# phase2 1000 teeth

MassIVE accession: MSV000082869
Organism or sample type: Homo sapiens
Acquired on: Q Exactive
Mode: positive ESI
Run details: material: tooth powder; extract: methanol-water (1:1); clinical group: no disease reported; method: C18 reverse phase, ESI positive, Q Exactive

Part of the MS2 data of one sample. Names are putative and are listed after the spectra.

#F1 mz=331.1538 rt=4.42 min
strong (>30%): 331.1545 [C19H23O5+ precursor]
medium (5-30%): 189.0910 [C12H13O2+] 190.0990 [C12H14O2+•] 243.1019 [C15H15O3+ (C4H8O2 lost)] 261.1125 [C15H17O4+ (C4H6O lost)] 271.1330 [C17H19O3+ (C2H4O2 lost)] 285.1482 [C18H21O3+ (CH2O2 lost)] 287.1644 [C18H23O3+ (CO2 lost)] 303.1582 [C18H23O4+ (CO lost)] 313.1435 [C19H21O4+ (H2O lost)]
#F2 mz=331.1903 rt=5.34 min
strong (>30%): 153.0912 [C9H13O2+] 181.0862 [C10H13O3+]
medium (5-30%): 111.0442 [C6H7O2+] 111.0806 [C7H11O+] 163.0757 [C10H11O2+] 331.1870 [C20H27O4+ precursor]
weak (<5%): 95.0493 107.0858 135.0807 295.0759
#F3 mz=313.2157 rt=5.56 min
strong (>30%): 121.0648 [C8H9O+] 211.1117 [C15H15O+] 229.0864 229.1225 [C15H17O2+ (C6H12 lost)] 271.1695 [C18H23O2+ (C3H6 lost)]
medium (5-30%): 91.0544 [C7H7+] 95.0857 [C7H11+] 149.0235 211.0753 271.1337
#F4 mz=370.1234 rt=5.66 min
strong (>30%): 219.0156 [C11H6FNOS+•] 220.0190 [C6H7FN3O3S+]
medium (5-30%): 109.0649 [C7H9O+] 119.0857 [C9H11+] 120.0890 121.0649 [C8H9O+] 153.0468 [C7H6FN2O+] 155.0438 165.0912 [C10H13O2+] 227.1281 [C12H19O4+]
#F5 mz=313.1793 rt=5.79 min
strong (>30%): 149.0963 [C10H13O+] 313.1782 [C20H25O3+ precursor]
medium (5-30%): 105.0700 [C8H9+] 121.0650 [C8H9O+] 137.0963 [C9H13O+] 153.0911 [C9H13O2+] 165.0914 [C10H13O2+] 197.0600 [C13H9O2+] 211.0755 [C14H11O2+] 215.0706 [C13H11O3+ (C7H14 lost)]

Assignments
F1 (331.1538): The ion is C19H23O5+.
F2 (331.1903): The ion is C20H27O4+.
F3 (313.2157): The ion is C21H29O2+.
F4 (370.1234): Best formula C16H20FN3O4S as [M+H]+; not identified further.
F5 (313.1793): Best ion formula, uncertain: C20H25O3+.
